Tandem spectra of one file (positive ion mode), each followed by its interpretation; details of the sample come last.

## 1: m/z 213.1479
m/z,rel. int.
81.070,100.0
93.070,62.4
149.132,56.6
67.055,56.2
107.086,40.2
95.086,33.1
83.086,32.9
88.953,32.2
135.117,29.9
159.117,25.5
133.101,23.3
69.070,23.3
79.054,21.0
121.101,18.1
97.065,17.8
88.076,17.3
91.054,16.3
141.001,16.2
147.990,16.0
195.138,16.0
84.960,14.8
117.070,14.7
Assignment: The ion is C12H21O3+. Eluted at 3.8 min.
Annotated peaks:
- 67.055 C5H7+
- 69.070 C5H9+
- 79.054 C6H7+
- 81.070 C6H9+
- 83.086 C6H11+
- 91.054 C7H7+
- 93.070 C7H9+
- 95.086 C7H11+
- 97.065 C6H9O+
- 107.086 C8H11+
- 117.070 C9H9+ loss of C3H12O3
- 121.101 C9H13+ loss of C3H8O3
- 133.101 C10H13+ loss of C2H8O3
- 135.117 C10H15+ loss of C2H6O3
- 149.132 C11H17+ loss of CH2O2 + H2O
- 159.117 C12H15+ loss of 3 H2O
- 195.138 C12H19O2+ loss of H2O

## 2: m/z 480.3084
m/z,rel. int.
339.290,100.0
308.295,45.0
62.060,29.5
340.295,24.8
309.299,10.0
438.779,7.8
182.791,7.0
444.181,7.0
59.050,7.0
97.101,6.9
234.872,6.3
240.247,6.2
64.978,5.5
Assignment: Level 3: LPE 18:1 | C23H46NO7P | [M+H]+. The chain is known only by its carbons and double bonds. Eluted at 5.2 min.
Annotated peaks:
- 59.050 C3H7O+
- 62.060 C2H8NO+
- 97.101 C7H13+
- 308.295 C20H38NO+
- 339.290 C21H39O3+

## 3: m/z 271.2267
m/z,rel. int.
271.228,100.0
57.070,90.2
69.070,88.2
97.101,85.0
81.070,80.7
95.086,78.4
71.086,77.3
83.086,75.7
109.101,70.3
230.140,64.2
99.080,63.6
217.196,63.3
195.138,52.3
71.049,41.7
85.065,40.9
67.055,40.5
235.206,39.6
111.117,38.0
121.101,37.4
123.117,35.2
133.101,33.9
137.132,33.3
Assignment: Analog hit: FA 14:1 | [M+H]+ | delta +44.0262 | +C2H4O. Formula C16H30O3, [M+H]+. The formula is firmer than the structure. Eluted at 5.2 min.
Annotated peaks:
- 57.070 C4H9+
- 67.055 C5H7+
- 69.070 C5H9+
- 71.049 C4H7O+
- 71.086 C5H11+
- 81.070 C6H9+
- 83.086 C6H11+
- 85.065 C5H9O+
- 95.086 C7H11+
- 97.101 C7H13+
- 99.080 C6H11O+
- 109.101 C8H13+
- 111.117 C8H15+
- 121.101 C9H13+
- 123.117 C9H15+
- 137.132 C10H17+
- 235.206 C16H27O+ loss of 2 H2O
- 271.228 C16H31O3+ (precursor)

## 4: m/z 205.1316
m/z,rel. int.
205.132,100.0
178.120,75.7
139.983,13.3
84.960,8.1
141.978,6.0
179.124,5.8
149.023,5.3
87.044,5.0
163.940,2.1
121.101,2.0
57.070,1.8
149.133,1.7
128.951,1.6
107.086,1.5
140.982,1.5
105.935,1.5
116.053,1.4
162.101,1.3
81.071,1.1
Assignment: The ion is C10H18N2NaO+. Eluted at 2.9 min.
Annotated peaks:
- 178.120 C9H17NNaO+ loss of HCN
- 205.132 C10H18N2NaO+ (precursor)

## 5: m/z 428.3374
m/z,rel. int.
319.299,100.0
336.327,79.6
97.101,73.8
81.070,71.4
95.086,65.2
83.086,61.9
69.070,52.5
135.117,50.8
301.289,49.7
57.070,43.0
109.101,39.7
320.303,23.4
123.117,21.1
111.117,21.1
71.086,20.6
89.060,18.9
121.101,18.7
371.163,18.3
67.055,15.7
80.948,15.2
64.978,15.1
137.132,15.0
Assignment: The ion is C24H46NO5+. Eluted at 5.5 min.
Annotated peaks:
- 57.070 C4H9+
- 67.055 C5H7+
- 69.070 C5H9+
- 71.086 C5H11+
- 81.070 C6H9+
- 83.086 C6H11+
- 95.086 C7H11+
- 97.101 C7H13+
- 109.101 C8H13+
- 111.117 C8H15+
- 121.101 C9H13+
- 123.117 C9H15+
- 135.117 C10H15+
- 137.132 C10H17+
- 301.289 C22H37+
- 319.299 C22H39O+
- 336.327 C22H42NO+ loss of C2H4O4

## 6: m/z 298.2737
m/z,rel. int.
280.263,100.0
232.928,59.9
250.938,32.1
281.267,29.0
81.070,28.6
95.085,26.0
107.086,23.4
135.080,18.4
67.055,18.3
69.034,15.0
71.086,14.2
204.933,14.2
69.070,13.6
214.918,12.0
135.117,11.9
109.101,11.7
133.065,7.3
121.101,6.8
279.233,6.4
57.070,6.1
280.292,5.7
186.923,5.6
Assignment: The ion is C18H36NO2+. Eluted at 4.8 min.
Annotated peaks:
- 57.070 C4H9+
- 67.055 C5H7+
- 69.034 C4H5O+
- 69.070 C5H9+
- 71.086 C5H11+
- 81.070 C6H9+
- 95.085 C7H11+
- 107.086 C8H11+
- 109.101 C8H13+
- 121.101 C9H13+
- 135.080 C9H11O+
- 135.117 C10H15+
- 280.263 C18H34NO+ loss of H2O

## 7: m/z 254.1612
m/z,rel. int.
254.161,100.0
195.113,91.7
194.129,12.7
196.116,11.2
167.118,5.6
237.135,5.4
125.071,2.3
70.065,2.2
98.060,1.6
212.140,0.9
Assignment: The ion is C11H20N5O2+. Likely class: Carboxylic acids and derivatives. Eluted at 0.4 min.
Annotated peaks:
- 167.118 C9H15N2O+ loss of C2H5N3O
- 194.129 C10H16N3O+ loss of CH4N2O
- 195.113 C10H15N2O2+ loss of CH5N3
- 237.135 C11H17N4O2+ loss of NH3
- 254.161 C11H20N5O2+ (precursor)

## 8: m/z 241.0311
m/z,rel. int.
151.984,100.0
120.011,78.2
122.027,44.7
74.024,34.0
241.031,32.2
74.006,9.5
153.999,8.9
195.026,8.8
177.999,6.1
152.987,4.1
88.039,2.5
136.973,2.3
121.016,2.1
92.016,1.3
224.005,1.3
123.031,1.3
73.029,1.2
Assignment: Level 2: Cystine | C6H12N2O4S2 | [M+H]+ | NC(CSSCC(N)C(=O)O)C(=O)O. Class: Organic acids and derivatives / Carboxylic acids and derivatives. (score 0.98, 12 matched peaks). Eluted at 0.3 min.
Annotated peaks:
- 73.029 C3H5O2+
- 74.006 C2H4NS+
- 74.024 C2H4NO2+
- 88.039 C3H6NO2+
- 92.016 C2H6NOS+
- 120.011 C3H6NO2S+
- 122.027 C3H8NO2S+
- 136.973 C3H5O2S2+
- 151.984 C3H6NO2S2+ loss of C3H7NO2
- 153.999 C3H8NO2S2+ loss of C3H5NO2
- 177.999 C5H8NO2S2+ loss of CH5NO2
- 195.026 C5H11N2O2S2+ loss of CH2O2
- 224.005 C6H10NO4S2+ loss of NH3
- 241.031 C6H13N2O4S2+ (precursor)

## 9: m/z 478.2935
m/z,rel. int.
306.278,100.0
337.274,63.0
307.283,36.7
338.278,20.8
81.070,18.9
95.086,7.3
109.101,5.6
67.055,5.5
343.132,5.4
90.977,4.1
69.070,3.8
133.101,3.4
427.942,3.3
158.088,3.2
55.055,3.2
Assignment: lysophosphatidylethanolamine; LPE 18:2; C23H44NO7P; [M+H]+. Double-bond position and branching are not determined. Eluted at 5.0 min.
Annotated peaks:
- 67.055 C5H7+
- 81.070 C6H9+
- 95.086 C7H11+
- 109.101 C8H13+
- 306.278 C20H36NO+
- 337.274 C21H37O3+

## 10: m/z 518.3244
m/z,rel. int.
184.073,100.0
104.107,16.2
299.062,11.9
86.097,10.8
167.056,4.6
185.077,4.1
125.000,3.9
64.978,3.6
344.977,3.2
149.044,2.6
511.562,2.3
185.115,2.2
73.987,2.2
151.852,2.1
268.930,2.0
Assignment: Lipid: LPC 18:3 (C26H48NO7P, [M+H]+). The chain is known only by its carbons and double bonds. Eluted at 4.9 min.
Annotated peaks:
- 86.097 C5H12N+
- 104.107 C5H14NO+
- 184.073 C5H15NO4P+

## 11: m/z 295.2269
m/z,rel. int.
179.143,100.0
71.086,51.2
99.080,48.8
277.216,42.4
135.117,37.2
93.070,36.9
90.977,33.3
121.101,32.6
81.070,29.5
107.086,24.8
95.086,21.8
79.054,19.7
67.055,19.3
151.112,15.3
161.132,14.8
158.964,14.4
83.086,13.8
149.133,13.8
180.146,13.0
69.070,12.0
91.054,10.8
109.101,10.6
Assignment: FA 18:3;O, C18H30O3, [M+H]+ (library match). Compound class: fatty acid. Eluted at 5.2 min.
Annotated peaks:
- 67.055 C5H7+
- 69.070 C5H9+
- 71.086 C5H11+
- 79.054 C6H7+
- 81.070 C6H9+
- 83.086 C6H11+
- 91.054 C7H7+
- 93.070 C7H9+
- 95.086 C7H11+
- 99.080 C6H11O+
- 107.086 C8H11+
- 109.101 C8H13+
- 121.101 C9H13+
- 135.117 C10H15+
- 149.133 C11H17+
- 151.112 C10H15O+
- 161.132 C12H17+
- 179.143 C12H19O+
- 277.216 C18H29O2+ loss of H2O

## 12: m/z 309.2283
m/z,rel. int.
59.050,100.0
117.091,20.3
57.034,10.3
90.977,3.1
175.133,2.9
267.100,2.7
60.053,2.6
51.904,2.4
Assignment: Ion C15H33O6+, likely [M+H]+ of C15H32O6; structure open. Likely class: Organooxygen compounds. Eluted at 2.9 min.
Ranked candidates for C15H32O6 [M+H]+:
- PPG (5), CC(O)COC(C)COC(C)COC(C)COC(C)CO (28%)
- CC(O)COCC(C)OC(C)COCC(C)OC(C)CO (8%)
- CC(O)COC(C)COCC(C)OCC(C)OCC(C)O (4%)
- OCCCOCCCOCCCOCCCOCCCO (3%)
- none of these (57%)
Annotated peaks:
- 57.034 C3H5O+
- 59.050 C3H7O+
- 117.091 C6H13O2+

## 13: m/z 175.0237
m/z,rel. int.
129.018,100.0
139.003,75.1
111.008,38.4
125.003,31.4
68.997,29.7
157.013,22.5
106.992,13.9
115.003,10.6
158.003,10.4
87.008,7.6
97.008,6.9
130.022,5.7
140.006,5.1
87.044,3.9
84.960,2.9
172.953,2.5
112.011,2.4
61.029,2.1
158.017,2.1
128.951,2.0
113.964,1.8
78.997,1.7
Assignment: The ion is C6H7O6+. Eluted at 0.4 min.
Annotated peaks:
- 68.997 C3HO2+
- 87.008 C3H3O3+ loss of C3H4O3
- 111.008 C5H3O3+ loss of CH2O2 + H2O
- 115.003 C4H3O4+ loss of C2H4O2
- 129.018 C5H5O4+ loss of CH2O2
- 157.013 C6H5O5+ loss of H2O

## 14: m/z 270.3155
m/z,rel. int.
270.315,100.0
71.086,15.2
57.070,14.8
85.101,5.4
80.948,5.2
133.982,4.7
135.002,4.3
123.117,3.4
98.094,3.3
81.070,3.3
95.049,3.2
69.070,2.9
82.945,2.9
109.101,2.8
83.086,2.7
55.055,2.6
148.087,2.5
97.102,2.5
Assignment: The ion is C18H40N+. Likely class: Organonitrogen compounds. Eluted at 5.0 min.
Annotated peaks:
- 55.055 C4H7+
- 57.070 C4H9+
- 69.070 C5H9+
- 71.086 C5H11+
- 83.086 C6H11+
- 85.101 C6H13+
- 97.102 C7H13+
- 270.315 C18H40N+ (precursor)

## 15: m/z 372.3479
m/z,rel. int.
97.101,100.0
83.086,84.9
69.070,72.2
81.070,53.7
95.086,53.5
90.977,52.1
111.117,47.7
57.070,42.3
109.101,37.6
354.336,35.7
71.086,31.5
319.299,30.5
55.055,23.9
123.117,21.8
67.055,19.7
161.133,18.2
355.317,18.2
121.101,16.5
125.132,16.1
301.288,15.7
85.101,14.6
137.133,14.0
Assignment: The ion is C22H46NO3+. Eluted at 5.3 min.
Annotated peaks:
- 55.055 C4H7+
- 57.070 C4H9+
- 67.055 C5H7+
- 69.070 C5H9+
- 71.086 C5H11+
- 81.070 C6H9+
- 83.086 C6H11+
- 85.101 C6H13+
- 95.086 C7H11+
- 97.101 C7H13+
- 109.101 C8H13+
- 111.117 C8H15+
- 121.101 C9H13+
- 123.117 C9H15+
- 125.132 C9H17+
- 137.133 C10H17+
- 161.133 C12H17+
- 301.288 C22H37+ loss of H9NO3
- 319.299 C22H39O+ loss of 2 H2O + NH3
- 354.336 C22H44NO2+ loss of H2O

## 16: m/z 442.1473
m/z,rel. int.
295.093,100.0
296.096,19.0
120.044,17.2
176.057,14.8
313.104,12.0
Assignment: folic acid, C19H19N7O6, [M+H]+, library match (level 2). SMILES Nc1nc(=O)c2nc(CNc3ccc(C(=O)NC(CCC(=O)O)C(=O)O)cc3)cnc2[nH]1 Regioisomers cannot be ruled out by MS2. Compound class: Organic acids and derivatives > Carboxylic acids and derivatives. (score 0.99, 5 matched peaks). Eluted at 1.7 min.
Annotated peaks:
- 120.044 C7H6NO+
- 176.057 C7H6N5O+ (piece *Cc1cnc2[nH]c(N)nc(=O)c2n1)
- 313.104 C14H13N6O3+

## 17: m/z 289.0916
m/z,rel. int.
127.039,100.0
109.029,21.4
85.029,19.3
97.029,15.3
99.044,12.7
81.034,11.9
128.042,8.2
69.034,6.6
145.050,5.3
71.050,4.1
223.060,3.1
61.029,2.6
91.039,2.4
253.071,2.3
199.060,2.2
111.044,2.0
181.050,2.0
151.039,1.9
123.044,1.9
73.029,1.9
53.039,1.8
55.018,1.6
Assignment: The ion is C12H17O8+. Eluted at 0.3 min.
Annotated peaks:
- 69.034 C4H5O+
- 71.050 C4H7O+
- 81.034 C5H5O+
- 85.029 C4H5O2+
- 97.029 C5H5O2+
- 99.044 C5H7O2+
- 109.029 C6H5O2+
- 127.039 C6H7O3+
- 145.050 C6H9O4+

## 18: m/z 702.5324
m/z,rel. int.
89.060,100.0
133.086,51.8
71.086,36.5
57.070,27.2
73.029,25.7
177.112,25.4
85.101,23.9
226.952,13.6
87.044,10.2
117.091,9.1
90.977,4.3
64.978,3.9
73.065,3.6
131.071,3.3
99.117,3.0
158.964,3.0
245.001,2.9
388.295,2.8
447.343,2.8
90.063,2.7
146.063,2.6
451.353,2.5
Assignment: Ion C35H76NO12+, likely [M+NH4]+ of C35H72O12; structure open. Likely class: Organooxygen compounds. Eluted at 5.5 min.
Ranked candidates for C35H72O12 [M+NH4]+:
- CCCCCCCCCCCCCOCCOCCOCCOCCOCCOCCOCCOCCOCCOCCOCCO (30%)
- CC(C)CCCCCCCCCCOCCOCCOCCOCCOCCOCCOCCOCCOCCOCCOCCO (8%)
- none of these (62%)
Annotated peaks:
- 57.070 C4H9+
- 71.086 C5H11+
- 73.029 C3H5O2+
- 85.101 C6H13+
- 87.044 C4H7O2+
- 89.060 C4H9O2+
- 117.091 C6H13O2+
- 133.086 C6H13O3+
- 177.112 C8H17O4+

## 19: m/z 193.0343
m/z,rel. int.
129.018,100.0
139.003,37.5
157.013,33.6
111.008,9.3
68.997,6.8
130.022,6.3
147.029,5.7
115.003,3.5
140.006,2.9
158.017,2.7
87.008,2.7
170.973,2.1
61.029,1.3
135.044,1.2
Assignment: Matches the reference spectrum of Citric acid. Formula C6H8O7, ion [M+H]+, structure O=C(O)CC(O)(CC(=O)O)C(=O)O. Compound class: Carboxylic acids and derivatives. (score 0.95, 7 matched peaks). Eluted at 0.4 min.
Annotated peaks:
- 68.997 C3HO2+
- 111.008 C5H3O3+ loss of CH6O4
- 115.003 C4H3O4+ loss of C2H6O3
- 129.018 C5H5O4+ loss of CH2O2 + H2O
- 147.029 C5H7O5+ loss of CH2O2
- 157.013 C6H5O5+ loss of 2 H2O

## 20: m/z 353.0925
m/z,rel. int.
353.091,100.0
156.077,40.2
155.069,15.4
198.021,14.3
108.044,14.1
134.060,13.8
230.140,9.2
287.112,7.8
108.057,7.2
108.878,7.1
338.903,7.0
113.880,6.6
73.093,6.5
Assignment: Ion C14H17N4O5S+, likely [M+H]+ of C14H16N4O5S; structure open. Likely class: Benzene and substituted derivatives. Eluted at 3.2 min.
Ranked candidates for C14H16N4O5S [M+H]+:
- COc1cc(NS(=O)(=O)c2ccc(NC(C)=O)cc2)nc(OC)n1 (47%)
- N4-Acetylsulfadimethoxine, COc1cc(OC)nc(NS(=O)(=O)c2ccc(NC(C)=O)cc2)n1 (13%)
- N4-Acetylsulfadoxine, COc1ncnc(NS(=O)(=O)c2ccc(NC(C)=O)cc2)c1OC (4%)
- none of these (36%)
Annotated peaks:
- 108.044 C6H6NO+
- 108.057 C7H8O+•
- 134.060 C8H8NO+
- 155.069 C6H9N3O2+•
- 156.077 C6H10N3O2+
- 198.021 C8H8NO3S+
- 287.112 C14H15N4O3+ loss of H2O2S
- 353.091 C14H17N4O5S+ (precursor)

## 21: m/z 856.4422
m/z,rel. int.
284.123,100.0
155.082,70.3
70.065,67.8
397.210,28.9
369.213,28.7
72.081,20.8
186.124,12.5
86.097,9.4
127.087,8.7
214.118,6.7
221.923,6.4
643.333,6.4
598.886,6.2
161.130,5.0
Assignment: Ion C37H62N9O14+, likely [M+H]+ of C37H61N9O14; structure open. Eluted at 2.2 min.
Annotated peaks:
- 70.065 C4H8N+
- 72.081 C4H10N+
- 86.097 C5H12N+
- 127.087 C6H11N2O+
- 155.082 C7H11N2O2+
- 186.124 C8H16N3O2+
- 214.118 C9H16N3O3+

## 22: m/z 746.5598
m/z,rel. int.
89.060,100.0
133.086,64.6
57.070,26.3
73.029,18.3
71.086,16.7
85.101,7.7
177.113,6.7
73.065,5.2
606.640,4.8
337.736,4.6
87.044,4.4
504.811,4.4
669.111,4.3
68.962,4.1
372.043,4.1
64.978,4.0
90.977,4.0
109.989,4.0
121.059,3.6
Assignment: Ion C37H80NO13+, likely [M+NH4]+ of C37H76O13; structure open. Eluted at 5.5 min.
Ranked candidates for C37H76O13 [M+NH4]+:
- CCCCCCCCCCCCCOCCOCCOCCOCCOCCOCCOCCOCCOCCOCCOCCOCCO (30%)
- CC(C)CCCCCCCCCCOCCOCCOCCOCCOCCOCCOCCOCCOCCOCCOCCOCCO (6%)
- none of these (64%)
Annotated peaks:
- 57.070 C4H9+
- 71.086 C5H11+
- 73.029 C3H5O2+
- 73.065 C4H9O+
- 85.101 C6H13+
- 87.044 C4H7O2+
- 89.060 C4H9O2+
- 133.086 C6H13O3+
- 177.113 C8H17O4+

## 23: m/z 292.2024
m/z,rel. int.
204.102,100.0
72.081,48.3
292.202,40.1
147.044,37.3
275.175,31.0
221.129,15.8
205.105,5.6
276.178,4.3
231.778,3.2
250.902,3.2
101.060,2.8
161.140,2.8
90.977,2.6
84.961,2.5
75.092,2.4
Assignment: Ion C16H26N3O2+, likely [M+H]+ of C16H25N3O2; structure open. Eluted at 2.4 min.
Ranked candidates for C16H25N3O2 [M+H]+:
- NCCCCNCCCNC(=O)C=Cc1ccc(O)cc1 (in silico) (19%)
- p-Coumaroyl spermidine, NCCCNCCCCNC(=O)C=Cc1ccc(O)cc1 (13%)
- none of these (68%)
Annotated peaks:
- 72.081 C4H10N+
- 147.044 C9H7O2+
- 204.102 C12H14NO2+ loss of C4H12N2
- 221.129 C12H17N2O2+ loss of C4H9N
- 275.175 C16H23N2O2+ loss of NH3
- 292.202 C16H26N3O2+ (precursor)

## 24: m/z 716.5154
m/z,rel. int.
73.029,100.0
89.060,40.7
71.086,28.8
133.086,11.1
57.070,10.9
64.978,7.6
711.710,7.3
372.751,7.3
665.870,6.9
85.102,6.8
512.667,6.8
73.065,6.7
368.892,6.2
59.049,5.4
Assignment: Ion C35H74NO13+, likely [M+NH4]+ of C35H70O13; structure open. Eluted at 5.6 min.
Ranked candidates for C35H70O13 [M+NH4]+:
- CCCCCCCCOCCOCCOCCOCCOCCOCCOCCOCCOCCOCCOCCC(=O)OC(C)(C)C (8%)
- CCCCCCCCCCCCOCCOCCOCCOCCOCCOCCOCCOCCOCCOCCOCCC(=O)O (3%)
- none of these (89%)
Annotated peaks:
- 57.070 C4H9+
- 59.049 C3H7O+
- 71.086 C5H11+
- 73.029 C3H5O2+
- 73.065 C4H9O+
- 85.102 C6H13+
- 89.060 C4H9O2+
- 133.086 C6H13O3+

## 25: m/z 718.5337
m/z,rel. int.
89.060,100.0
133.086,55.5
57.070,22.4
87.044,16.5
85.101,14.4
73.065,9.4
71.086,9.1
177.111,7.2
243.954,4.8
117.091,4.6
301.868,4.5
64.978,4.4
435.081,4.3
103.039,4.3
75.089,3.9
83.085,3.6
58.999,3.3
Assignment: Ion C35H76NO13+, likely [M+NH4]+ of C35H72O13; structure open. Likely class: Organooxygen compounds. Eluted at 5.3 min.
Ranked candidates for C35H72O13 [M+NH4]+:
- CCCCCCCCCCCOCCOCCOCCOCCOCCOCCOCCOCCOCCOCCOCCOCCO (48%)
- none of these (52%)
Annotated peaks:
- 57.070 C4H9+
- 71.086 C5H11+
- 73.065 C4H9O+
- 85.101 C6H13+
- 87.044 C4H7O2+
- 89.060 C4H9O2+
- 103.039 C4H7O3+
- 117.091 C6H13O2+
- 133.086 C6H13O3+
- 177.111 C8H17O4+

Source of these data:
Instrument: Q Exactive
Preparation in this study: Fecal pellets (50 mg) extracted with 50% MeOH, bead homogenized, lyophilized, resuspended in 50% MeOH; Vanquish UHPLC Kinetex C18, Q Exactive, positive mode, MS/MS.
Run type: medium control
Material: food
Project: ONR RatStudy
Keywords: Sleep Deprivation
Repository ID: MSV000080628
